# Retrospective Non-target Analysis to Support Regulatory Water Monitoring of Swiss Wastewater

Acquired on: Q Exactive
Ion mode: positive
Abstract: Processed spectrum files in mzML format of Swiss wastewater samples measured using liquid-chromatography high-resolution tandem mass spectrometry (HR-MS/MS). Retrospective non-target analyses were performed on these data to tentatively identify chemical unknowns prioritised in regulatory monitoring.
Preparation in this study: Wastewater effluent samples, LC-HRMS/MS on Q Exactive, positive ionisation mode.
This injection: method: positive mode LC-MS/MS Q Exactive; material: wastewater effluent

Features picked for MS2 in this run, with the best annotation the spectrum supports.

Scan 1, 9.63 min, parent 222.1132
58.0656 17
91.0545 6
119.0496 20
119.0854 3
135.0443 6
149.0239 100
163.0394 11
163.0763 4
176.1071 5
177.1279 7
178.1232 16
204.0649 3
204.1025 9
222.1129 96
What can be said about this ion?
Composition C12H16NO3+; not identified further.

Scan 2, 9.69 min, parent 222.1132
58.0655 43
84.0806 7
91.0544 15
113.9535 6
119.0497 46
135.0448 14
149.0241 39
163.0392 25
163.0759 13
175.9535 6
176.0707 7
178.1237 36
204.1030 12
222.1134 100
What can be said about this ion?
Composition C12H16NO3+; not identified further.
Ranked candidates for C12H16NO3 [M]+: C[N+](C)(C)CC(=O)c1ccc(C(=O)O)cc1 (in silico), p=0.09; C[N+](C)(C)C(C(=O)O)C(=O)c1ccccc1 (in silico), p=0.07; none of these, p=0.84

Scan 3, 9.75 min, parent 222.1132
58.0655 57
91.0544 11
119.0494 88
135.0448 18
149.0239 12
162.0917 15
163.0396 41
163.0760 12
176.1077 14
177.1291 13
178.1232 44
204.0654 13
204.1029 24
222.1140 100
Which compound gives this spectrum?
Composition C12H16NO3+; not identified further.

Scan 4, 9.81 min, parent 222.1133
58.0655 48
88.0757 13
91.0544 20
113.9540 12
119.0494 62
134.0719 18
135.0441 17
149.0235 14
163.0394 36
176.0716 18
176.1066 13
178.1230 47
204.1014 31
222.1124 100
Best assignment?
Composition C12H16NO3+; not identified further.

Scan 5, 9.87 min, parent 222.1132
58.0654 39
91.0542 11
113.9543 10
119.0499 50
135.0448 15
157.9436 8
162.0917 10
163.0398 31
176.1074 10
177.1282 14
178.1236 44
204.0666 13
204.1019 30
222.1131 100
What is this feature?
Composition C12H16NO3+; not identified further.

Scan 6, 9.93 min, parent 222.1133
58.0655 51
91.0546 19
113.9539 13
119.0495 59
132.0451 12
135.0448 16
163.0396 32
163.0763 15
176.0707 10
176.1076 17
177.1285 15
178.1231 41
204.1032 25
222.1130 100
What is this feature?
Composition C12H16NO3+; not identified further.

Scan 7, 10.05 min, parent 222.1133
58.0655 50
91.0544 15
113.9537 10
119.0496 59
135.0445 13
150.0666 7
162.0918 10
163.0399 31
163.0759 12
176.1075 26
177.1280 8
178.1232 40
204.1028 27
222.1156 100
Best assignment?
Not annotated.

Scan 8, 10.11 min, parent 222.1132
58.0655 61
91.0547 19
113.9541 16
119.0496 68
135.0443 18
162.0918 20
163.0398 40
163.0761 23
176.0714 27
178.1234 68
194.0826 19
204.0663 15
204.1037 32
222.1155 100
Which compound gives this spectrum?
Not annotated.

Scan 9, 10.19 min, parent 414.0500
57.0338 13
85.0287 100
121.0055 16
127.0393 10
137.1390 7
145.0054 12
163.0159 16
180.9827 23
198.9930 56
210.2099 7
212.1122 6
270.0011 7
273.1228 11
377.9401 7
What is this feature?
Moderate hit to Sucralose, C1(Cl)C(CO)OC(OC2(CCl)OC(CCl)C(O)C2O)C(O)C1O; C12H19Cl3O8 as [M+NH4]+. The formula is firmer than the structure. (Organooxygen compounds)

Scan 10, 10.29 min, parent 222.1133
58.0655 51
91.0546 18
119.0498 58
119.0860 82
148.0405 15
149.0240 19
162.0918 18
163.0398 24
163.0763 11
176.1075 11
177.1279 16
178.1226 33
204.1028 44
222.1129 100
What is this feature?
Composition C12H16NO3+; not identified further.

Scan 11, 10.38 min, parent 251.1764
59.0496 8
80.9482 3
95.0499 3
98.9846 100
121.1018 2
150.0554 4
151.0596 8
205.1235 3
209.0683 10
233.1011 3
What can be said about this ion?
Not annotated.

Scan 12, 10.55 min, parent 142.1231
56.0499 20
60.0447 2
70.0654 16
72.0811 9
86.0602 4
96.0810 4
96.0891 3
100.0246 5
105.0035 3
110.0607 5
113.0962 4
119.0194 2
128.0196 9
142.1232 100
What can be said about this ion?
Composition C8H16NO+; not identified further.

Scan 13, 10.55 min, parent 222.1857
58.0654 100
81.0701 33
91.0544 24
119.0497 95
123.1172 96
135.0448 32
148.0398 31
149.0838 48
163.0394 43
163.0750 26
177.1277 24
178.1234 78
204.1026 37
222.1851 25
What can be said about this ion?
Composition C14H24NO+; not identified further.

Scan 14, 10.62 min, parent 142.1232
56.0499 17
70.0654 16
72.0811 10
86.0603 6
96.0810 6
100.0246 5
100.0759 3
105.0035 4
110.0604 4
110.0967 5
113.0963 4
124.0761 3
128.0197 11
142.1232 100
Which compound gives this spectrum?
Composition C8H16NO+; not identified further.

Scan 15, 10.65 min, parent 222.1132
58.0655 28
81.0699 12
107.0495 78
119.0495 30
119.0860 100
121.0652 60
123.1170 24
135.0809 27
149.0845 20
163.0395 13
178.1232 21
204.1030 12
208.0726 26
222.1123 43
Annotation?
Likely formula C12H15NO3 ([M+H]+, ion C12H16NO3+).

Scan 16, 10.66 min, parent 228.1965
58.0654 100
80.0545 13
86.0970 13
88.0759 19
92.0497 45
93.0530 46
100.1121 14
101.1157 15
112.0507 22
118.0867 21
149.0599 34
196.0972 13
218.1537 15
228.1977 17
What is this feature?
Composition C13H26NO2+; not identified further.

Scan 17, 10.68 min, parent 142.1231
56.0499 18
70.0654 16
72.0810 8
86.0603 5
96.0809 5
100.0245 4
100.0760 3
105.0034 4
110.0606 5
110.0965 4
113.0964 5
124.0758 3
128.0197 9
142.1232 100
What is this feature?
Composition C8H16NO+; not identified further.

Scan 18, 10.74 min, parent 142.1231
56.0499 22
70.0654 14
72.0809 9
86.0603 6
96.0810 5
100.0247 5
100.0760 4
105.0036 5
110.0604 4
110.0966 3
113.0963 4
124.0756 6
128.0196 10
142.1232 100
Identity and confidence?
Composition C8H16NO+; not identified further.

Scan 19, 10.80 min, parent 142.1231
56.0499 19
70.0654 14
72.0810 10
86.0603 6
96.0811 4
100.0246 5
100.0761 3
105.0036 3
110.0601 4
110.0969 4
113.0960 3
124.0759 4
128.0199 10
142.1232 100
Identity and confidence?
Composition C8H16NO+; not identified further.

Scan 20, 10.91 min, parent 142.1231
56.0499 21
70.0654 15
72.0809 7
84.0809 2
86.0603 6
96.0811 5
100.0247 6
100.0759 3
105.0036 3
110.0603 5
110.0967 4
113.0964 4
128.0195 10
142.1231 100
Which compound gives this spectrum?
Composition C8H16NO+; not identified further.
